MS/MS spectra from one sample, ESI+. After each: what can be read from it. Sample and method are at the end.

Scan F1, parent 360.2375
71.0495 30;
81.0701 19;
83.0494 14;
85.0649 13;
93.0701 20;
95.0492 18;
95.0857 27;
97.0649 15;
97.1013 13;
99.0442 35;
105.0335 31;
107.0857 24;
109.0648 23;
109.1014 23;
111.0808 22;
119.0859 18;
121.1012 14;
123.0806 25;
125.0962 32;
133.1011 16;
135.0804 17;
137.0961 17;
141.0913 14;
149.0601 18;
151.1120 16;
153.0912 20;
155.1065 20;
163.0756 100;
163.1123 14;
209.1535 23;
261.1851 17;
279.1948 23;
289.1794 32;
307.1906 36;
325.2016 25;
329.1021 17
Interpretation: Likely formula C18H30O6 ([M+NH4]+, ion C18H34NO6+). Retention 164 s.
Peaks: 71.0495 C4H7O+; 81.0701 C6H9+; 83.0494 C5H7O+; 85.0649 C5H9O+; 93.0701 C7H9+; 95.0492 C6H7O+; 95.0857 C7H11+; 97.0649 C6H9O+; 97.1013 C7H13+; 99.0442 C5H7O2+; 105.0335 C7H5O+; 107.0857 C8H11+; 109.0648 C7H9O+; 109.1014 C8H13+; 111.0808 C7H11O+; 119.0859 C9H11+; 121.1012 C9H13+; 123.0806 C8H11O+; 125.0962 C8H13O+; 133.1011 C10H13+; 135.0804 C9H11O+; 137.0961 C9H13O+; 141.0913 C8H13O2+; 149.0601 C9H9O2+; 151.1120 C10H15O+; 153.0912 C9H13O2+; 155.1065 C9H15O2+; 163.0756 C10H11O2+ (C8H23NO4 lost); 163.1123 C11H15O+ (C7H19NO5 lost); 209.1535 C13H21O2+ (C5H13NO4 lost); 261.1851 C17H25O2+ (CH9NO4 lost); 279.1948 C17H27O3+ (CH7NO3 lost); 289.1794 C18H25O3+ (H9NO3 lost); 307.1906 C18H27O4+ (2 H2O + NH3 lost); 325.2016 C18H29O5+ (H2O + NH3 lost)

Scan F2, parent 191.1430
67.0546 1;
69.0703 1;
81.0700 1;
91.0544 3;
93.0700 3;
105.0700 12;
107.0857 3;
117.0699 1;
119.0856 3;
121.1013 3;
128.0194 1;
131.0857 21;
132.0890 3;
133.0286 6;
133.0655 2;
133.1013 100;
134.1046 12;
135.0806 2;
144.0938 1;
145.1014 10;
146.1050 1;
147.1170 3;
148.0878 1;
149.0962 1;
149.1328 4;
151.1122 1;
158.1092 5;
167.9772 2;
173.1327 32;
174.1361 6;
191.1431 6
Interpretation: Composition C13H19O+; not identified further. Retention 165 s.
Peaks: 105.0700 C8H9+ (C5H10O lost); 131.0857 C10H11+ (C3H8O lost); 133.1013 C10H13+ (C3H6O lost); 145.1014 C11H13+ (C2H6O lost); 149.1328 C11H17+ (C2H2O lost); 173.1327 C13H17+ (H2O lost); 191.1431 C13H19O+ (precursor)

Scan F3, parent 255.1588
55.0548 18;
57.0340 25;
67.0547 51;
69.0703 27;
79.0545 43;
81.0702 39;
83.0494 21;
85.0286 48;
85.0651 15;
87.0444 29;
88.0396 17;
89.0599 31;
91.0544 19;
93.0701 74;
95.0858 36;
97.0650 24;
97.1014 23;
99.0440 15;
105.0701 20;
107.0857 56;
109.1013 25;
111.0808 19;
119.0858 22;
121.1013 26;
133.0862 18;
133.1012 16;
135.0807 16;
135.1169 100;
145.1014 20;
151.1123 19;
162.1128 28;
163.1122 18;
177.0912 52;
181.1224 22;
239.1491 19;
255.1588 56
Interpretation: Composition C14H23O4+; not identified further. Retention 164 s.
Peaks: 55.0548 C4H7+; 57.0340 C3H5O+ (C11H18O3 lost); 67.0547 C5H7+ (C9H16O4 lost); 69.0703 C5H9+ (C9H14O4 lost); 79.0545 C6H7+ (C8H16O4 lost); 81.0702 C6H9+ (C8H14O4 lost); 83.0494 C5H7O+ (C9H16O3 lost); 85.0286 C4H5O2+ (C10H18O2 lost); 85.0651 C5H9O+ (C9H14O3 lost); 87.0444 C4H7O2+ (C10H16O2 lost); 91.0544 C7H7+ (C7H16O4 lost); 93.0701 C7H9+ (C7H14O4 lost); 95.0858 C7H11+ (C7H12O4 lost); 97.0650 C6H9O+ (C8H14O3 lost); 97.1014 C7H13+ (C7H10O4 lost); 99.0440 C5H7O2+ (C9H16O2 lost); 105.0701 C8H9+ (C6H14O4 lost); 107.0857 C8H11+ (C6H12O4 lost); 109.1013 C8H13+ (C6H10O4 lost); 111.0808 C7H11O+ (C7H12O3 lost); 119.0858 C9H11+ (C5H12O4 lost); 121.1013 C9H13+ (C5H10O4 lost); 133.1012 C10H13+ (C4H10O4 lost); 135.0807 C9H11O+ (C5H12O3 lost); 135.1169 C10H15+ (C4H8O4 lost); 145.1014 C11H13+ (C3H10O4 lost); 151.1123 C10H15O+ (C4H8O3 lost); 163.1122 C11H15O+ (C3H8O3 lost); 177.0912 C11H13O2+ (C3H10O2 lost); 181.1224 C11H17O2+ (C3H6O2 lost); 255.1588 C14H23O4+ (precursor)

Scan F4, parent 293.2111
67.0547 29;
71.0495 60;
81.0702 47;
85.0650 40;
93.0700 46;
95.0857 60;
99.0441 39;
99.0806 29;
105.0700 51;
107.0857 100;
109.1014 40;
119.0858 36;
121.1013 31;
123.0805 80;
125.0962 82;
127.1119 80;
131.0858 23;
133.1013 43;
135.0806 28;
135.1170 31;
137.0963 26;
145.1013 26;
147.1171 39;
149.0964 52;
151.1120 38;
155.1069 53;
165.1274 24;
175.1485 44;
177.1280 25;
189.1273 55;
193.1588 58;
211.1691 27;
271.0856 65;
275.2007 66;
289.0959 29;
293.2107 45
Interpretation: Composition C18H29O3+; not identified further. Retention 164 s.
Peaks: 67.0547 C5H7+; 71.0495 C4H7O+; 81.0702 C6H9+; 85.0650 C5H9O+; 93.0700 C7H9+; 95.0857 C7H11+ (C11H18O3 lost); 99.0441 C5H7O2+ (C13H22O lost); 99.0806 C6H11O+ (C12H18O2 lost); 105.0700 C8H9+ (C10H20O3 lost); 107.0857 C8H11+ (C10H18O3 lost); 109.1014 C8H13+ (C10H16O3 lost); 119.0858 C9H11+ (C9H18O3 lost); 121.1013 C9H13+ (C9H16O3 lost); 123.0805 C8H11O+ (C10H18O2 lost); 125.0962 C8H13O+ (C10H16O2 lost); 127.1119 C8H15O+ (C10H14O2 lost); 131.0858 C10H11+ (C8H18O3 lost); 133.1013 C10H13+ (C8H16O3 lost); 135.0806 C9H11O+ (C9H18O2 lost); 135.1170 C10H15+ (C8H14O3 lost); 137.0963 C9H13O+ (C9H16O2 lost); 145.1013 C11H13+ (C7H16O3 lost); 147.1171 C11H15+ (C7H14O3 lost); 149.0964 C10H13O+ (C8H16O2 lost); 151.1120 C10H15O+ (C8H14O2 lost); 155.1069 C9H15O2+ (C9H14O lost); 165.1274 C11H17O+ (C7H12O2 lost); 175.1485 C13H19+ (C5H10O3 lost); 177.1280 C12H17O+ (C6H12O2 lost); 189.1273 C13H17O+ (C5H12O2 lost); 193.1588 C13H21O+ (C5H8O2 lost); 211.1691 C13H23O2+ (C5H6O lost); 275.2007 C18H27O2+ (H2O lost); 293.2107 C18H29O3+ (precursor)

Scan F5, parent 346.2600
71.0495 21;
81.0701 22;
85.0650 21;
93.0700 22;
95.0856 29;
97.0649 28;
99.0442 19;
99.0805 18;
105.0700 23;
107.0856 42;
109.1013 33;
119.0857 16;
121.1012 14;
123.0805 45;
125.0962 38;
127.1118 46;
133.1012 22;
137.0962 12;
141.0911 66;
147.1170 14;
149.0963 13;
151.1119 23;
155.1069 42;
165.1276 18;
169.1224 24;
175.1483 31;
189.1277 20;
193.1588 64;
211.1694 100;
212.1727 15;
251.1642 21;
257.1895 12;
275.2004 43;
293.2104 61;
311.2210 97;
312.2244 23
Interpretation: Likely formula C18H32O5 ([M+NH4]+, ion C18H36NO5+). Retention 163 s.
Peaks: 71.0495 C4H7O+; 81.0701 C6H9+; 85.0650 C5H9O+; 93.0700 C7H9+; 95.0856 C7H11+; 97.0649 C6H9O+; 99.0442 C5H7O2+; 99.0805 C6H11O+; 105.0700 C8H9+; 107.0856 C8H11+; 109.1013 C8H13+; 119.0857 C9H11+; 121.1012 C9H13+; 123.0805 C8H11O+; 125.0962 C8H13O+; 127.1118 C8H15O+; 133.1012 C10H13+; 137.0962 C9H13O+; 141.0911 C8H13O2+; 147.1170 C11H15+ (C7H21NO5 lost); 149.0963 C10H13O+ (C8H23NO4 lost); 151.1119 C10H15O+ (C8H21NO4 lost); 155.1069 C9H15O2+ (C9H21NO3 lost); 165.1276 C11H17O+ (C7H19NO4 lost); 169.1224 C10H17O2+ (C8H19NO3 lost); 175.1483 C13H19+ (C5H17NO5 lost); 189.1277 C13H17O+ (C5H19NO4 lost); 211.1694 C13H23O2+ (C5H13NO3 lost); 251.1642 C15H23O3+ (C3H13NO2 lost); 257.1895 C18H25O+ (H11NO4 lost); 275.2004 C18H27O2+ (H9NO3 lost); 293.2104 C18H29O3+ (2 H2O + NH3 lost); 311.2210 C18H31O4+ (H2O + NH3 lost)

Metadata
Organism: Homo sapiens
Mass spectrometer: Q Exactive
Extract: ethanol-water (9:1)
Method: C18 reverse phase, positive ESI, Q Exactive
Material: feces
Time: day 8
